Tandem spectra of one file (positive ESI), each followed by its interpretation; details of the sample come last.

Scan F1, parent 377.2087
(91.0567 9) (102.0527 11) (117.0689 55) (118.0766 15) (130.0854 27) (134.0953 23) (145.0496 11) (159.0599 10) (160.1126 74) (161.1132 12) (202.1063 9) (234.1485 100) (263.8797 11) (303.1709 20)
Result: Enalapril, CCOC(=O)C(CCc1ccccc1)NC(C)C(=O)N1CCCC1C(=O)O or a close isomer (C20H28N2O5, [M+H]+). Class: Carboxylic acids and derivatives. Estimated probability 0.95. tR 205 s.
Chance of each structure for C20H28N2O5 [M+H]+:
  Enalapril, CCOC(=O)C(CCc1ccccc1)NC(C)C(=O)N1CCCC1C(=O)O, p=0.95
  other, p=0.05
Assigned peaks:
  102.0527 = C4H8NO2+
  117.0689 = C9H9+
  130.0854 = C6H12NO2+
  134.0953 = C9H12N+
  145.0496 = C6H9O4+
  160.1126 = C11H14N+
  202.1063 = C9H16NO4+
  234.1485 = C14H20NO2+
  303.1709 = C17H23N2O3+

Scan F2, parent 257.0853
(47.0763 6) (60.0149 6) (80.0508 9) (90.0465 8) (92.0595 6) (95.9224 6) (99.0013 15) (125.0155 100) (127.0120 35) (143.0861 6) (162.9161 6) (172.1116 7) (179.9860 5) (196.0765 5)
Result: C15H13ClN2, seen as [M+H]+; assigned to Chlormidazole, Cc1nc2ccccc2n1Cc1ccc(Cl)cc1. Class: Benzimidazoles. Estimated probability 0.95. tR 231 s.
Chance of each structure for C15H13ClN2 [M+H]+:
  Chlormidazole, Cc1nc2ccccc2n1Cc1ccc(Cl)cc1, p=0.95
  other, p=0.05
Assigned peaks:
  80.0508 = C5H6N+
  125.0155 = C7H6Cl+ chlorobenzyl
  143.0861 = C11H11+

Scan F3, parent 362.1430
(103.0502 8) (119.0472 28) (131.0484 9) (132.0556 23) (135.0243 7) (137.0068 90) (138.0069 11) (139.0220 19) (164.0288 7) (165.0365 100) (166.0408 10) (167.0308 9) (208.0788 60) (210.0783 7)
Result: C19H23NO4S, seen as [M+H]+; assigned to Benoxathian, COc1cccc(OC)c1OCCNCC1CSc2ccccc2O1. Estimated probability 1.00. tR 237 s.
Chance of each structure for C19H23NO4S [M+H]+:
  Benoxathian, COc1cccc(OC)c1OCCNCC1CSc2ccccc2O1, p=1.00
  other, p=0.00
Assigned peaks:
  119.0472 = C8H7O+
  131.0484 = C9H7O+
  137.0068 = C7H5OS+
  139.0220 = C7H7OS+
  165.0365 = C9H9OS+ from *CC1CSc2ccccc2O1
  208.0788 = C11H14NOS+ from *CCNCC1CSc2ccccc2O1
  210.0783 = C7H16NO4S+

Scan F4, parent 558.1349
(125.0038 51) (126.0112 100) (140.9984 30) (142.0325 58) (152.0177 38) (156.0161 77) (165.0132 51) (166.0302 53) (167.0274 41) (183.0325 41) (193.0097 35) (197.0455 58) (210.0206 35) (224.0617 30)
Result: C21H27N5O9S2, seen as [M+H]+; assigned to cefpodoxime proxetil, COCC1=C(C(=O)OC(C)OC(=O)OC(C)C)N2C(=O)C(NC(=O)C(=NOC)c3csc(N)n3)C2SC1. Estimated probability 0.93. tR 264 s.
Chance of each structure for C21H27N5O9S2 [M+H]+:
  cefpodoxime proxetil, COCC1=C(C(=O)OC(C)OC(=O)OC(C)C)N2C(=O)C(NC(=O)C(=NOC)c3csc(N)n3)C2SC1, p=0.93
  other, p=0.07
Assigned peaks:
  126.0112 = C4H4N3S+
  210.0206 = C9H8NO3S+

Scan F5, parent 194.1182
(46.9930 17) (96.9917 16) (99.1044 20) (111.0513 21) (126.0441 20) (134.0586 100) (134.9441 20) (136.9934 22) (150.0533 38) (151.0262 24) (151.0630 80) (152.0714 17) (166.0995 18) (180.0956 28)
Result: C11H16NO2+; most likely C11H15NO2 as [M+H]+. No structure assigned. Estimated probability 0.91. tR 306 s.
Chance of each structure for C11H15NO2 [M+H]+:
  m-Cumenyl methylcarbamate, CNC(=O)Oc1cccc(C(C)C)c1, p=0.10
  Ethyl 4-(dimethylamino)benzoate, CCOC(=O)c1ccc(N(C)C)cc1, p=0.07
  other, p=0.83
Assigned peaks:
  134.0586 = C8H8NO+
  150.0533 = C8H8NO2+
  152.0714 = C8H10NO2+

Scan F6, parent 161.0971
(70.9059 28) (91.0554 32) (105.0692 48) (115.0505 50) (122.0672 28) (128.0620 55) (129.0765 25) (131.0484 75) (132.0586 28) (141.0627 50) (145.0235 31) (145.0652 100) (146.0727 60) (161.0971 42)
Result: The ion is C11H13O+. Estimated probability 1.00. tR 360 s.
Assigned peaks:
  91.0554 = C7H7+
  105.0692 = C8H9+
  131.0484 = C9H7O+
  145.0652 = C10H9O+
  161.0971 = C11H13O+ (precursor)

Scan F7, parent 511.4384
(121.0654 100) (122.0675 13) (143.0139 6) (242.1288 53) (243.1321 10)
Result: The ion is C32H55N4O+. Class: Phenol ethers. Estimated probability 1.00. tR 394 s.
Assigned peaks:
  121.0654 = C8H9O+
  242.1288 = C14H16N3O+

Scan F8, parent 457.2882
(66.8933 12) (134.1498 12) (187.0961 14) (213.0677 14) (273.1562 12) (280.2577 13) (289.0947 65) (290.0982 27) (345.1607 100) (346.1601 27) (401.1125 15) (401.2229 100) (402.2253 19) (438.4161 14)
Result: The ion is C28H42O3P+. Another ion of the same compound would help confirm this. Estimated probability 0.92. tR 455 s.
Assigned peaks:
  289.0947 = C16H18O3P+
  345.1607 = C20H26O3P+
  401.2229 = C24H34O3P+

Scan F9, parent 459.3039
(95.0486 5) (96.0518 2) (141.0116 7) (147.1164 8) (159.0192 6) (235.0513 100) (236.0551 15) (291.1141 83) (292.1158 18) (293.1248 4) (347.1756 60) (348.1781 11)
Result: C28H44O3P+; most likely C28H43O3P as [M+H]+. No structure assigned. Class: Benzene and substituted derivatives. Estimated probability 0.91. tR 485 s.
Chance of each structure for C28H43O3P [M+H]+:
  bis(2,4-ditert-butylphenyl) hydrogen phosphite, CC(C)(C)c1ccc(OP(O)Oc2ccc(C(C)(C)C)cc2C(C)(C)C)c(C(C)(C)C)c1, p=0.49
  bis(3,5-ditert-butylphenyl) hydrogen phosphite, CC(C)(C)c1cc(OP(O)Oc2cc(C(C)(C)C)cc(C(C)(C)C)c2)cc(C(C)(C)C)c1, p=0.03
  bis(3,4-ditert-butylphenyl) hydrogen phosphite, CC(C)(C)c1ccc(OP(O)Oc2ccc(C(C)(C)C)c(C(C)(C)C)c2)cc1C(C)(C)C, p=0.03
  other, p=0.45
Assigned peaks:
  147.1164 = C11H15+
  159.0192 = C6H8O3P+
  291.1141 = C16H20O3P+
  347.1756 = C20H28O3P+

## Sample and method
MS platform: maXis
Study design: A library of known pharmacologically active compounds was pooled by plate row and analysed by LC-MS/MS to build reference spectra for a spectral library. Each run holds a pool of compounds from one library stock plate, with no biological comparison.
Sample: extract: methanol; dose: 10 µM; run type: standard
Study: NIH Pharmacologically Active Library
